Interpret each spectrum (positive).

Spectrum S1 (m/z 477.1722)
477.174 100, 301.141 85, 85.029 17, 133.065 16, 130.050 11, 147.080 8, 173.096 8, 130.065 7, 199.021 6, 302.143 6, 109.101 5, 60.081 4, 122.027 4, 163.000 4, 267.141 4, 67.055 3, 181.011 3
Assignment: C22H30NaO10+; most likely C22H30O10 as [M+Na]+. No structure assigned. Estimated probability 0.93. It comes off at 186 s.
Annotated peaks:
  m/z 67.055 C5H7+
  m/z 85.029 C4H5O2+
  m/z 109.101 C8H13+
  m/z 133.065 C9H9O+
  m/z 147.080 C10H11O+
  m/z 163.000 C6H4NaO4+
  m/z 173.096 C12H13O+
  m/z 181.011 C6H6NaO5+
  m/z 199.021 C6H8NaO6+
  m/z 301.141 C16H22NaO4+
  m/z 477.174 C22H30NaO10+ (precursor)

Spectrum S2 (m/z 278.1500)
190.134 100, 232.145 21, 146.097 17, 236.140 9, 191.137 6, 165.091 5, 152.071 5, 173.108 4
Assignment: C14H20N3O3+; most likely C14H19N3O3 as [M+H]+. No structure assigned. Estimated probability 0.85. It comes off at 189 s.
Annotated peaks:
  m/z 146.097 C10H12N+
  m/z 152.071 C8H10NO2+
  m/z 165.091 C10H13O2+
  m/z 173.108 C11H13N2+
  m/z 190.134 C11H16N3+ (loss of C3H4O3)
  m/z 232.145 C13H18N3O+ (loss of CH2O2)
  m/z 236.140 C12H18N3O2+ (loss of C2H2O)

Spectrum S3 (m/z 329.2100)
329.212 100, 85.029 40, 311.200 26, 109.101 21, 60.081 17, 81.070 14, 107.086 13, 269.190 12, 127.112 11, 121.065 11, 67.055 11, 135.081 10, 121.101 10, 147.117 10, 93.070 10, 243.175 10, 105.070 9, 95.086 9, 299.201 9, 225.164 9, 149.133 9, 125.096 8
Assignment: Ion formula C21H29O3+; adduct and structure open. Estimated probability 1.00. It comes off at 189 s.
Annotated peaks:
  m/z 67.055 C5H7+
  m/z 81.070 C6H9+
  m/z 85.029 C4H5O2+
  m/z 93.070 C7H9+
  m/z 95.086 C7H11+
  m/z 105.070 C8H9+
  m/z 107.086 C8H11+
  m/z 109.101 C8H13+
  m/z 121.065 C8H9O+
  m/z 121.101 C9H13+
  m/z 125.096 C8H13O+
  m/z 127.112 C8H15O+
  m/z 135.081 C9H11O+
  m/z 147.117 C11H15+
  m/z 149.133 C11H17+
  m/z 225.164 C17H21+
  m/z 243.175 C17H23O+ (loss of C4H6O2)
  m/z 269.190 C19H25O+ (loss of C2H4O2)
  m/z 299.201 C20H27O2+ (loss of CH2O)
  m/z 311.200 C21H27O2+ (loss of H2O)
  m/z 329.212 C21H29O3+ (precursor)

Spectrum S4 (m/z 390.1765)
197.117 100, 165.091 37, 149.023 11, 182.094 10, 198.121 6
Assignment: C17H28NO9+; most likely C17H24O9 as [M+NH4]+. No structure assigned. Estimated probability 0.99. It comes off at 191 s.
Annotated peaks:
  m/z 149.023 C8H5O3+
  m/z 165.091 C10H13O2+
  m/z 182.094 C10H14O3+•
  m/z 197.117 C11H17O3+

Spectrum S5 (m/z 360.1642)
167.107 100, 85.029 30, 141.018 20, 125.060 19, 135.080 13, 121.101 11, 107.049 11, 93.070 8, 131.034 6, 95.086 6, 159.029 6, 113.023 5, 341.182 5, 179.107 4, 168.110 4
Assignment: Tentative composition C16H26NO8+. Estimated probability 0.72. It comes off at 191 s.
Annotated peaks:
  m/z 85.029 C4H5O2+
  m/z 93.070 C7H9+
  m/z 95.086 C7H11+
  m/z 107.049 C7H7O+
  m/z 113.023 C5H5O3+
  m/z 121.101 C9H13+
  m/z 125.060 C7H9O2+
  m/z 131.034 C5H7O4+
  m/z 135.080 C9H11O+
  m/z 141.018 C6H5O4+
  m/z 159.029 C6H7O5+
  m/z 167.107 C10H15O2+
  m/z 179.107 C11H15O2+

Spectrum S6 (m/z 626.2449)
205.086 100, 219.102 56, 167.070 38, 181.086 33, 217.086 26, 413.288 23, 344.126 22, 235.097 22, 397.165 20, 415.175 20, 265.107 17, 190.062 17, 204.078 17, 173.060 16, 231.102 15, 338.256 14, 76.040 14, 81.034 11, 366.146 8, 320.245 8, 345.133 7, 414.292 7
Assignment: C29H40NO14+; most likely C29H36O14 as [M+NH4]+. No structure assigned. Likely class: Lignan glycosides. Estimated probability 1.00. It comes off at 194 s.
Annotated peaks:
  m/z 81.034 C5H5O+
  m/z 167.070 C9H11O3+
  m/z 173.060 C11H9O2+
  m/z 181.086 C10H13O3+
  m/z 190.062 C11H10O3+•
  m/z 204.078 C12H12O3+•
  m/z 205.086 C12H13O3+
  m/z 217.086 C13H13O3+
  m/z 219.102 C13H15O3+
  m/z 231.102 C14H15O3+
  m/z 235.097 C13H15O4+
  m/z 265.107 C14H17O5+
  m/z 344.126 C19H20O6+•
  m/z 345.133 C19H21O6+
  m/z 397.165 C23H25O6+
  m/z 415.175 C23H27O7+

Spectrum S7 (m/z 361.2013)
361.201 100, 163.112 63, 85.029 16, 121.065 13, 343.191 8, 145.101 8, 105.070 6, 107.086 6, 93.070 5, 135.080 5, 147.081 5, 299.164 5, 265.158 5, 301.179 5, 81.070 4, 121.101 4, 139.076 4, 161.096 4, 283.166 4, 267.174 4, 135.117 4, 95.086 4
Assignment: [M+H]+, C21H28O5, CC12CCC(=O)C=C1CCC1C2C(=O)CC2(C)C1CCC2(O)C(=O)CO, Cortisone [level 2]. It comes off at 200 s.
Annotated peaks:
  m/z 81.070 C6H9+
  m/z 93.070 C7H9+
  m/z 105.070 C8H9+
  m/z 107.086 C8H11+
  m/z 121.065 C8H9O+
  m/z 121.101 C9H13+
  m/z 135.080 C9H11O+
  m/z 135.117 C10H15+
  m/z 139.076 C8H11O2+
  m/z 145.101 C11H13+
  m/z 147.081 C10H11O+
  m/z 161.096 C11H13O+
  m/z 163.112 C11H15O+
  m/z 265.158 C19H21O+ (loss of C2H8O4)
  m/z 267.174 C19H23O+ (loss of C2H6O4)
  m/z 299.164 C19H23O3+ (loss of C2H6O2)
  m/z 301.179 C19H25O3+ (loss of C2H4O2)
  m/z 343.191 C21H27O4+ (loss of H2O)
  m/z 361.201 C21H29O5+ (precursor)

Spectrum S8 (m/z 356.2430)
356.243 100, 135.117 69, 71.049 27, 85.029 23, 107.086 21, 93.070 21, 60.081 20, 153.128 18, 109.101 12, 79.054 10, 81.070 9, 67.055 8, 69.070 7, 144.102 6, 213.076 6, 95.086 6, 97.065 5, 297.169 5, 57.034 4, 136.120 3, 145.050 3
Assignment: C19H34NO5+; most likely C19H33NO5 as [M+H]+. No structure assigned. Estimated probability 0.95. It comes off at 209 s.
Annotated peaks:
  m/z 57.034 C3H5O+
  m/z 60.081 C3H10N+
  m/z 67.055 C5H7+
  m/z 69.070 C5H9+
  m/z 71.049 C4H7O+
  m/z 79.054 C6H7+
  m/z 81.070 C6H9+
  m/z 85.029 C4H5O2+
  m/z 93.070 C7H9+
  m/z 95.086 C7H11+
  m/z 97.065 C6H9O+
  m/z 107.086 C8H11+
  m/z 109.101 C8H13+
  m/z 135.117 C10H15+
  m/z 144.102 C7H14NO2+
  m/z 145.050 C6H9O4+
  m/z 153.128 C10H17O+
  m/z 213.076 C10H13O5+
  m/z 297.169 C16H25O5+ (loss of C3H9N)
  m/z 356.243 C19H34NO5+ (precursor)

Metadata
Species: Homo sapiens
Mass spectrometer: Q Exactive
Method: C18 positive ESI, Q Exactive
Material: urine
Extract: methanol
Clinical group: healthy
Project: Amerindians UrbanizationGradient
Accession: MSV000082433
